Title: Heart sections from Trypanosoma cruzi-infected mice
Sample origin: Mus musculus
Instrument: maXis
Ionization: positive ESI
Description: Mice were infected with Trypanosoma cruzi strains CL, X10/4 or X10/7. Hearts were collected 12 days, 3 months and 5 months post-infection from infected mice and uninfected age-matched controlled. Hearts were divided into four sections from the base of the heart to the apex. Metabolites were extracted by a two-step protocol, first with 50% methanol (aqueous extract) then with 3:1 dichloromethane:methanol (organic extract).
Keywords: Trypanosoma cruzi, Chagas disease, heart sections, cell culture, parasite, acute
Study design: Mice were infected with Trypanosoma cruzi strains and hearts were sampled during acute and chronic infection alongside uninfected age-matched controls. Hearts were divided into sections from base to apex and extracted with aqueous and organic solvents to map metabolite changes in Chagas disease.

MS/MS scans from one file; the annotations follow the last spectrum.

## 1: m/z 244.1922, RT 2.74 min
strong (>30%): 81.073 83.088 93.071 [C7H9+ (loss of C6H17NO3)] 95.088 163.150 [C12H19+ (loss of CH7NO3)] 180.176 [C12H22N+ (loss of CH2O2 + H2O)] 226.182 [C13H24NO2+ (loss of H2O)]
medium (5-30%): 79.022 79.056 [C6H7+ (loss of C7H19NO3)] 82.066 [C5H8N+ (loss of C8H18O3)] 83.050 [C5H7O+ (loss of C8H19NO2)] 86.098 [C5H12N+ (loss of C8H14O3)] 91.054 [C7H7+ (loss of C6H19NO3)] 96.087 97.067 [C6H9O+ (loss of C7H17NO2)] 97.102 [C7H13+ (loss of C6H13NO3)] 105.072 109.100 [C8H13+ (loss of C5H13NO3)] 114.094 119.061 121.102 [C9H13+ (loss of C4H13NO3)] 124.112 [C8H14N+ (loss of C5H12O3)] 125.096 [C8H13O+ (loss of C5H13NO2)] 138.097 156.141 156.177 173.134 [C13H17+ (loss of H9NO3)] 181.160 [C12H21O+ (loss of CH5NO2)] 190.156 198.185 [C12H24NO+ (loss of CH2O2)] 209.151 219.985 227.168
weak (<5%): 106.075 107.084 217.196
## 2: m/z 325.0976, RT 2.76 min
strong (>30%): 106.067 [C7H8N+] 122.062
medium (5-30%): 79.055 [C6H7+] 92.050 [C6H6N+] 93.073 94.068 95.051 [C6H7O+] 108.047 [C3H10NOS+] 123.064 141.054 [C7H9O3+ (loss of C6H8N4OS)] 142.062 [C5H8N3O2+ (loss of C8H9NO2S)] 156.077 [C6H10N3O2+ (loss of C7H7NO2S)] 170.028 [C7H8NO2S+ (loss of C6H9N3O2)]
weak (<5%): 83.052 105.046 107.073 113.044 133.066 154.063 170.096 [C12H12N+ (loss of CH5N3O4S)] 186.066 [C10H8N3O+ (loss of C3H9NO3S)] 325.094 [C13H17N4O4S+ (precursor)]
## 3: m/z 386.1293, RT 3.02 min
strong (>30%): 229.109 [C12H13N4O+ (loss of C6H7NO2S)] 230.117 [C14H16NO2+ (loss of C4H4N4OS)] 386.130 [C18H20N5O3S+ (precursor)]
medium (5-30%): 92.052 [C3H10NS+] 106.067 [C7H8N+] 108.046 133.077 [C8H9N2+] 153.078 [C6H9N4O+] 162.103 [C9H12N3+] 171.015 214.085 215.094 [C11H11N4O+ (loss of C7H9NO2S)] 231.125 [C12H15N4O+ (loss of C6H5NO2S)] 293.074 [C17H13N2OS+ (loss of CH7N3O2)]
weak (<5%): 81.045 110.035 124.052 131.064 [C5H11N2S+] 147.094 148.090 156.013 [C6H6NO2S+] 157.050 [C8H5N4+] 186.090 197.084 202.096 217.108 311.081 320.152 [C18H18N5O+ (loss of H2O2S)]

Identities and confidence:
1 (244.1922): Likely formula C13H25NO3 ([M+H]+, ion C13H26NO3+). Estimated probability 0.92.
Possible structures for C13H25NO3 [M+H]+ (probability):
  13-amino-13-oxotridecanoic acid, NC(=O)CCCCCCCCCCCC(=O)O (in silico): 21%
  something else: 79%
2 (325.0976): Likely formula C13H16N4O4S ([M+H]+, ion C13H17N4O4S+).
3 (386.1293): Likely formula C18H19N5O3S ([M+H]+, ion C18H20N5O3S+).
Possible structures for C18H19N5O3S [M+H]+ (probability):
  COc1cc(NS(=O)(=O)c2ccc(N)cc2)nc(N(C)c2ccccc2)n1 (in silico): 10%
  something else: 90%
